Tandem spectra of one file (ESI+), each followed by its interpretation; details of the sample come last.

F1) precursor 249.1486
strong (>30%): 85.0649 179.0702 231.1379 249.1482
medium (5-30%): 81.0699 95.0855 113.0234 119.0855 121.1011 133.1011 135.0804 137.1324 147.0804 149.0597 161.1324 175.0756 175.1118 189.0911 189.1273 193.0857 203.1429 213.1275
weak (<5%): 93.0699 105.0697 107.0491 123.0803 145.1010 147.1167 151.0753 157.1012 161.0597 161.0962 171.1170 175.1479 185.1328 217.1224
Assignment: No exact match. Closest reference: 9a-hydroxy-3,4a,5-trimethyl-5,6,7,8,8a,9-hexahydro-4H-benzo[f][1]benzofuran-2-one, CC1=C2CC3(C)C(C)CCCC3CC2(O)OC1=O ([M+H-H2O]+ 233.1536), shifted by +15.9949 (+O). Ion formula C15H21O3+. The formula is firmer than the structure. Eluted at 585 s.
Peaks: 81.0699 C6H9+ (C9H12O3 lost); 85.0649 C5H9O+ (C10H12O2 lost); 93.0699 C7H9+ (C8H12O3 lost); 95.0855 C7H11+ (C8H10O3 lost); 105.0697 C8H9+ (C7H12O3 lost); 107.0491 C7H7O+ (C8H14O2 lost); 119.0855 C9H11+ (C6H10O3 lost); 121.1011 C9H13+ (C6H8O3 lost); 123.0803 C8H11O+ (C7H10O2 lost); 135.0804 C9H11O+ (C6H10O2 lost); 145.1010 C11H13+ (C4H8O3 lost); 147.0804 C10H11O+ (C5H10O2 lost); 147.1167 C11H15+ (C4H6O3 lost); 149.0597 C9H9O2+ (C6H12O lost); 151.0753 C9H11O2+ (C6H10O lost); 161.0597 C10H9O2+ (C5H12O lost); 161.0962 C11H13O+ (C4H8O2 lost); 175.0756 C11H11O2+ (C4H10O lost); 175.1118 C12H15O+ (C3H6O2 lost); 179.0702 C10H11O3+ (C5H10 lost); 193.0857 C11H13O3+ (C4H8 lost); 203.1429 C14H19O+ (CH2O2 lost); 213.1275 C15H17O+ (2 H2O lost); 231.1379 C15H19O2+ (H2O lost); 249.1482 C15H21O3+ (precursor)

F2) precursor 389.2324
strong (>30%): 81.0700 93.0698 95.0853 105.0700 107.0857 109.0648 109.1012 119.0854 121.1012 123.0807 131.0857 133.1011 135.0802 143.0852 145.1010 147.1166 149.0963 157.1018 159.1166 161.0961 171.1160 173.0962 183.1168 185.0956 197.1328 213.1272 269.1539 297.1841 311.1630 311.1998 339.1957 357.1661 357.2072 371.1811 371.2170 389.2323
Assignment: Ion formula C23H33O5+; adduct and structure open. Eluted at 586 s.
Peaks: 81.0700 C6H9+; 93.0698 C7H9+; 95.0853 C7H11+; 105.0700 C8H9+; 107.0857 C8H11+; 109.0648 C7H9O+; 109.1012 C8H13+; 119.0854 C9H11+; 121.1012 C9H13+; 123.0807 C8H11O+; 131.0857 C10H11+; 135.0802 C9H11O+; 143.0852 C11H11+; 145.1010 C11H13+; 147.1166 C11H15+; 149.0963 C10H13O+; 157.1018 C12H13+; 159.1166 C12H15+; 161.0961 C11H13O+; 171.1160 C13H15+; 173.0962 C12H13O+; 183.1168 C14H15+; 185.0956 C13H13O+; 197.1328 C15H17+ (C8H16O5 lost); 213.1272 C15H17O+ (C8H16O4 lost); 269.1539 C18H21O2+ (C5H12O3 lost); 297.1841 C20H25O2+ (C3H8O3 lost); 311.1630 C20H23O3+ (C3H10O2 lost); 311.1998 C21H27O2+ (C2H6O3 lost); 339.1957 C22H27O3+ (CH6O2 lost); 357.2072 C22H29O4+ (CH4O lost); 389.2323 C23H33O5+ (precursor)

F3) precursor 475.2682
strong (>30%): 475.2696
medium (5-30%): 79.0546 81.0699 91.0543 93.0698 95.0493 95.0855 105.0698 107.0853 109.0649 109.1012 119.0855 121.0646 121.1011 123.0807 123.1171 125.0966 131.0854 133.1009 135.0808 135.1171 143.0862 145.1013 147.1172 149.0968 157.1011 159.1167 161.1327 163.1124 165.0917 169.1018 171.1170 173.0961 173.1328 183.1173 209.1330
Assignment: Level 4: C27H38O7 | [M+H]+. Eluted at 588 s.
Peaks: 79.0546 C6H7+; 81.0699 C6H9+; 91.0543 C7H7+; 93.0698 C7H9+; 95.0493 C6H7O+; 95.0855 C7H11+; 105.0698 C8H9+; 107.0853 C8H11+; 109.0649 C7H9O+; 109.1012 C8H13+; 119.0855 C9H11+; 121.0646 C8H9O+; 121.1011 C9H13+; 123.0807 C8H11O+; 123.1171 C9H15+; 125.0966 C8H13O+; 131.0854 C10H11+; 135.0808 C9H11O+; 135.1171 C10H15+; 143.0862 C11H11+; 145.1013 C11H13+; 147.1172 C11H15+; 149.0968 C10H13O+; 157.1011 C12H13+; 159.1167 C12H15+; 161.1327 C12H17+; 163.1124 C11H15O+; 165.0917 C10H13O2+; 169.1018 C13H13+; 171.1170 C13H15+; 173.0961 C12H13O+; 173.1328 C13H17+; 183.1173 C14H15+; 209.1330 C16H17+; 475.2696 C27H39O7+ (precursor)

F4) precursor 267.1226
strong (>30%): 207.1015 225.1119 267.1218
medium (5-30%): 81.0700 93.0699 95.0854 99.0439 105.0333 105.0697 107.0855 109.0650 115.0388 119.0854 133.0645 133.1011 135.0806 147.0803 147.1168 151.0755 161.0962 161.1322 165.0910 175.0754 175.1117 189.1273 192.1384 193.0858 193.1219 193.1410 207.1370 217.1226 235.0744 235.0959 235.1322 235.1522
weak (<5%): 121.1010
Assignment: Ion formula C14H19O5+; adduct and structure open. Eluted at 589 s.
Peaks: 81.0700 C6H9+ (C8H10O5 lost); 93.0699 C7H9+ (C7H10O5 lost); 95.0854 C7H11+ (C7H8O5 lost); 99.0439 C5H7O2+ (C9H12O3 lost); 105.0333 C7H5O+ (C7H14O4 lost); 105.0697 C8H9+ (C6H10O5 lost); 107.0855 C8H11+ (C6H8O5 lost); 109.0650 C7H9O+ (C7H10O4 lost); 115.0388 C5H7O3+ (C9H12O2 lost); 119.0854 C9H11+ (C5H8O5 lost); 121.1010 C9H13+ (C5H6O5 lost); 133.0645 C9H9O+ (C5H10O4 lost); 135.0806 C9H11O+ (C5H8O4 lost); 147.0803 C10H11O+ (C4H8O4 lost); 147.1168 C11H15+ (C3H4O5 lost); 151.0755 C9H11O2+ (C5H8O3 lost); 161.0962 C11H13O+ (C3H6O4 lost); 161.1322 C12H17+ (C2H2O5 lost); 165.0910 C10H13O2+ (C4H6O3 lost); 175.0754 C11H11O2+ (C3H8O3 lost); 175.1117 C12H15O+ (C2H4O4 lost); 189.1273 C13H17O+ (CH2O4 lost); 193.0858 C11H13O3+ (C3H6O2 lost); 193.1219 C12H17O2+ (C2H2O3 lost); 207.1015 C12H15O3+ (C2H4O2 lost); 225.1119 C12H17O4+ (C2H2O lost); 235.0959 C13H15O4+ (CH4O lost); 267.1218 C14H19O5+ (precursor)

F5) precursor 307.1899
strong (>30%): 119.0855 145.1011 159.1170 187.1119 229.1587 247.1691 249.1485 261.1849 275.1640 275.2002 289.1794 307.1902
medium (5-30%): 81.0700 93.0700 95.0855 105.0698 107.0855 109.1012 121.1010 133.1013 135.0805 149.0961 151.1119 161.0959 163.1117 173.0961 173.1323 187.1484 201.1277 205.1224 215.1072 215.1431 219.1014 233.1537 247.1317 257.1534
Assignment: Ion formula C18H27O4+; adduct and structure open. Eluted at 589 s.
Peaks: 81.0700 C6H9+; 93.0700 C7H9+; 95.0855 C7H11+; 105.0698 C8H9+; 107.0855 C8H11+; 109.1012 C8H13+ (C10H14O4 lost); 119.0855 C9H11+ (C9H16O4 lost); 121.1010 C9H13+ (C9H14O4 lost); 135.0805 C9H11O+ (C9H16O3 lost); 145.1011 C11H13+ (C7H14O4 lost); 149.0961 C10H13O+ (C8H14O3 lost); 151.1119 C10H15O+ (C8H12O3 lost); 159.1170 C12H15+ (C6H12O4 lost); 161.0959 C11H13O+ (C7H14O3 lost); 163.1117 C11H15O+ (C7H12O3 lost); 173.0961 C12H13O+ (C6H14O3 lost); 173.1323 C13H17+ (C5H10O4 lost); 187.1119 C13H15O+ (C5H12O3 lost); 187.1484 C14H19+ (C4H8O4 lost); 201.1277 C14H17O+ (C4H10O3 lost); 205.1224 C13H17O2+ (C5H10O2 lost); 215.1431 C15H19O+ (C3H8O3 lost); 219.1014 C13H15O3+ (C5H12O lost); 229.1587 C16H21O+ (C2H6O3 lost); 233.1537 C15H21O2+ (C3H6O2 lost); 247.1691 C16H23O2+ (C2H4O2 lost); 249.1485 C15H21O3+ (C3H6O lost); 257.1534 C17H21O2+ (CH6O2 lost); 261.1849 C17H25O2+ (CH2O2 lost); 275.1640 C17H23O3+ (CH4O lost); 289.1794 C18H25O3+ (H2O lost); 307.1902 C18H27O4+ (precursor)

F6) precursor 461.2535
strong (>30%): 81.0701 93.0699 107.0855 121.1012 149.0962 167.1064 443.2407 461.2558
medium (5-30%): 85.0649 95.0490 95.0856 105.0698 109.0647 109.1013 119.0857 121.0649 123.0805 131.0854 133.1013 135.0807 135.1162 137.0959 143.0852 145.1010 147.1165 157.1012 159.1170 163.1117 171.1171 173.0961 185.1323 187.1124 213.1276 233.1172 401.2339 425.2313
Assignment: Ion formula C26H37O7+; adduct and structure open. Eluted at 590 s.
Peaks: 81.0701 C6H9+; 85.0649 C5H9O+; 93.0699 C7H9+; 95.0490 C6H7O+; 95.0856 C7H11+; 105.0698 C8H9+; 107.0855 C8H11+; 109.0647 C7H9O+; 109.1013 C8H13+; 119.0857 C9H11+; 121.0649 C8H9O+; 121.1012 C9H13+; 123.0805 C8H11O+; 131.0854 C10H11+; 135.0807 C9H11O+; 135.1162 C10H15+; 137.0959 C9H13O+; 143.0852 C11H11+; 145.1010 C11H13+; 147.1165 C11H15+; 149.0962 C10H13O+; 157.1012 C12H13+; 159.1170 C12H15+; 163.1117 C11H15O+; 167.1064 C10H15O2+; 171.1171 C13H15+; 173.0961 C12H13O+; 185.1323 C14H17+; 187.1124 C13H15O+; 213.1276 C15H17O+; 233.1172 C14H17O3+; 401.2339 C24H33O5+ (C2H4O2 lost); 425.2313 C26H33O5+ (2 H2O lost); 461.2558 C26H37O7+ (precursor)

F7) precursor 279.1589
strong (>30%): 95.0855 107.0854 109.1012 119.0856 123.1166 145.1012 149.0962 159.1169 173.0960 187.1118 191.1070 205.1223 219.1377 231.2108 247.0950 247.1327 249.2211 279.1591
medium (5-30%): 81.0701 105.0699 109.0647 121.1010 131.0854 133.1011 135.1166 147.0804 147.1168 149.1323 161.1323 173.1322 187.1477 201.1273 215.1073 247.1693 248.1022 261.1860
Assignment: Ion formula C16H23O4+; adduct and structure open. Eluted at 590 s.
Peaks: 81.0701 C6H9+ (C10H14O4 lost); 95.0855 C7H11+ (C9H12O4 lost); 105.0699 C8H9+ (C8H14O4 lost); 107.0854 C8H11+ (C8H12O4 lost); 109.0647 C7H9O+ (C9H14O3 lost); 109.1012 C8H13+ (C8H10O4 lost); 119.0856 C9H11+ (C7H12O4 lost); 121.1010 C9H13+ (C7H10O4 lost); 123.1166 C9H15+ (C7H8O4 lost); 131.0854 C10H11+ (C6H12O4 lost); 135.1166 C10H15+ (C6H8O4 lost); 145.1012 C11H13+ (C5H10O4 lost); 147.0804 C10H11O+ (C6H12O3 lost); 147.1168 C11H15+ (C5H8O4 lost); 149.0962 C10H13O+ (C6H10O3 lost); 149.1323 C11H17+ (C5H6O4 lost); 159.1169 C12H15+ (C4H8O4 lost); 161.1323 C12H17+ (C4H6O4 lost); 173.0960 C12H13O+ (C4H10O3 lost); 173.1322 C13H17+ (C3H6O4 lost); 187.1118 C13H15O+ (C3H8O3 lost); 187.1477 C14H19+ (C2H4O4 lost); 191.1070 C12H15O2+ (C4H8O2 lost); 201.1273 C14H17O+ (C2H6O3 lost); 205.1223 C13H17O2+ (C3H6O2 lost); 215.1073 C14H15O2+ (C2H8O2 lost); 219.1377 C14H19O2+ (C2H4O2 lost); 247.1327 C15H19O3+ (CH4O lost); 279.1591 C16H23O4+ (precursor)

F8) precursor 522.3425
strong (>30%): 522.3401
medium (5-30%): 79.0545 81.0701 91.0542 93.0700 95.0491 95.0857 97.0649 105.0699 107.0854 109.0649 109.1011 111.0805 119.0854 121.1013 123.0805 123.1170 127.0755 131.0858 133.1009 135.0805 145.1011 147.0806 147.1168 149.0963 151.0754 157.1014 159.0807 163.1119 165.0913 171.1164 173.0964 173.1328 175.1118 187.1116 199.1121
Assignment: Tentative composition C29H48NO7+. Eluted at 591 s.
Peaks: 79.0545 C6H7+; 81.0701 C6H9+; 91.0542 C7H7+; 93.0700 C7H9+; 95.0491 C6H7O+; 95.0857 C7H11+; 97.0649 C6H9O+; 105.0699 C8H9+; 107.0854 C8H11+; 109.0649 C7H9O+; 109.1011 C8H13+; 111.0805 C7H11O+; 119.0854 C9H11+; 121.1013 C9H13+; 123.0805 C8H11O+; 123.1170 C9H15+; 127.0755 C7H11O2+; 131.0858 C10H11+; 135.0805 C9H11O+; 145.1011 C11H13+; 147.0806 C10H11O+; 147.1168 C11H15+; 149.0963 C10H13O+; 151.0754 C9H11O2+; 157.1014 C12H13+; 159.0807 C11H11O+; 163.1119 C11H15O+; 165.0913 C10H13O2+; 171.1164 C13H15+; 173.0964 C12H13O+; 173.1328 C13H17+; 175.1118 C12H15O+; 187.1116 C13H15O+; 199.1121 C14H15O+; 522.3401 C29H48NO7+ (precursor)

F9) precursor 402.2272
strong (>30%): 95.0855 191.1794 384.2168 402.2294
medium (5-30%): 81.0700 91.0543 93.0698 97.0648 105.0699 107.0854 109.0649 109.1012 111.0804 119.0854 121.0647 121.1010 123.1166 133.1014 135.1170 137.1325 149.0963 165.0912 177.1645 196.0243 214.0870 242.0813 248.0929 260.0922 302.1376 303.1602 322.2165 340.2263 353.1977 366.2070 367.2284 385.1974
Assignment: Ion formula C23H32NO5+; adduct and structure open. Eluted at 591 s.
Peaks: 81.0700 C6H9+; 91.0543 C7H7+; 93.0698 C7H9+; 95.0855 C7H11+; 97.0648 C6H9O+; 105.0699 C8H9+; 107.0854 C8H11+; 109.0649 C7H9O+; 109.1012 C8H13+; 111.0804 C7H11O+; 119.0854 C9H11+; 121.0647 C8H9O+; 121.1010 C9H13+; 123.1166 C9H15+; 135.1170 C10H15+; 137.1325 C10H17+; 149.0963 C10H13O+; 165.0912 C10H13O2+; 177.1645 C13H21+; 191.1794 C14H23+; 196.0243 C8H6NO5+; 214.0870 C13H12NO2+ (C10H20O3 lost); 242.0813 C14H12NO3+ (C9H20O2 lost); 260.0922 C14H14NO4+ (C9H18O lost); 302.1376 C17H20NO4+ (C6H12O lost); 303.1602 C18H23O4+ (C5H9NO lost); 322.2165 C22H28NO+ (CH4O4 lost); 340.2263 C22H30NO2+ (CH2O3 lost); 353.1977 C22H27NO3+•; 366.2070 C23H28NO3+ (2 H2O lost); 384.2168 C23H30NO4+ (H2O lost); 402.2294 C23H32NO5+ (precursor)

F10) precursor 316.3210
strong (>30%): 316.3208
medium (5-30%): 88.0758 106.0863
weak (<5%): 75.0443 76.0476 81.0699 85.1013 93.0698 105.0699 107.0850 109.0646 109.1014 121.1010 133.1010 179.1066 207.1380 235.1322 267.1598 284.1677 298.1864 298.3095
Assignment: Ion formula C19H42NO2+; adduct and structure open. Eluted at 592 s.
Peaks: 75.0443 C3H7O2+; 85.1013 C6H13+; 298.3095 C19H40NO+ (H2O lost); 316.3208 C19H42NO2+ (precursor)

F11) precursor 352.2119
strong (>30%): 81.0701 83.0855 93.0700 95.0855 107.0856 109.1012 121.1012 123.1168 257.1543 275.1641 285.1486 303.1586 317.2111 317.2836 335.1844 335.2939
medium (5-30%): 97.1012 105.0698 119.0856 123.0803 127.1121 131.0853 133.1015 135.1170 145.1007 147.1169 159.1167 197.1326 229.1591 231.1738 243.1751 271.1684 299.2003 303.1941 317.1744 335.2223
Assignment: Ion C19H30NO5+, likely [M+NH4]+ of C19H26O5; structure open. Eluted at 593 s.
Peaks: 81.0701 C6H9+; 83.0855 C6H11+; 93.0700 C7H9+; 95.0855 C7H11+; 97.1012 C7H13+; 105.0698 C8H9+; 107.0856 C8H11+; 109.1012 C8H13+; 119.0856 C9H11+; 121.1012 C9H13+; 123.0803 C8H11O+; 123.1168 C9H15+; 127.1121 C8H15O+; 131.0853 C10H11+; 135.1170 C10H15+; 145.1007 C11H13+; 147.1169 C11H15+; 159.1167 C12H15+ (C7H15NO5 lost); 229.1591 C16H21O+ (C3H9NO4 lost); 231.1738 C16H23O+ (C3H7NO4 lost); 243.1751 C17H23O+ (C2H7NO4 lost); 257.1543 C17H21O2+ (C2H9NO3 lost); 271.1684 C18H23O2+ (CH7NO3 lost); 275.1641 C17H23O3+ (C2H7NO2 lost); 285.1486 C18H21O3+ (CH9NO2 lost); 303.1586 C18H23O4+ (CH7NO lost); 317.1744 C19H25O4+ (H2O + NH3 lost); 335.1844 C19H27O5+ (NH3 lost)

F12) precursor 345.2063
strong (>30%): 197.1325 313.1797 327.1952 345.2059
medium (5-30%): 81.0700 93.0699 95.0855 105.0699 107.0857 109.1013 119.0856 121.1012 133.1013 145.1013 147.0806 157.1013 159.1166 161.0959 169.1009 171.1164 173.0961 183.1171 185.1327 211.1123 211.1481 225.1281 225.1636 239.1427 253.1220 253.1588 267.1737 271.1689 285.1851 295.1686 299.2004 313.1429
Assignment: Ion formula C21H29O4+; adduct and structure open. Eluted at 593 s.
Peaks: 81.0700 C6H9+; 93.0699 C7H9+; 95.0855 C7H11+; 105.0699 C8H9+; 107.0857 C8H11+; 109.1013 C8H13+; 119.0856 C9H11+; 121.1012 C9H13+; 145.1013 C11H13+; 147.0806 C10H11O+ (C11H18O3 lost); 157.1013 C12H13+ (C9H16O4 lost); 159.1166 C12H15+ (C9H14O4 lost); 161.0959 C11H13O+ (C10H16O3 lost); 169.1009 C13H13+ (C8H16O4 lost); 171.1164 C13H15+ (C8H14O4 lost); 173.0961 C12H13O+ (C9H16O3 lost); 183.1171 C14H15+ (C7H14O4 lost); 185.1327 C14H17+ (C7H12O4 lost); 197.1325 C15H17+ (C6H12O4 lost); 211.1123 C15H15O+ (C6H14O3 lost); 211.1481 C16H19+ (C5H10O4 lost); 225.1281 C16H17O+ (C5H12O3 lost); 225.1636 C17H21+ (C4H8O4 lost); 239.1427 C17H19O+ (C4H10O3 lost); 253.1588 C18H21O+ (C3H8O3 lost); 267.1737 C19H23O+ (C2H6O3 lost); 271.1689 C18H23O2+ (C3H6O2 lost); 285.1851 C19H25O2+ (C2H4O2 lost); 295.1686 C20H23O2+ (CH6O2 lost); 299.2004 C20H27O2+ (CH2O2 lost); 313.1797 C20H25O3+ (CH4O lost); 327.1952 C21H27O3+ (H2O lost); 345.2059 C21H29O4+ (precursor)

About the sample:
Source given for the study: environmental samples
MS platform: Q Exactive
Sample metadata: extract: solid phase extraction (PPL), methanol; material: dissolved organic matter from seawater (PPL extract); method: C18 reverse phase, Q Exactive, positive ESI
Dataset: Lab ETNP 2017 and 2018
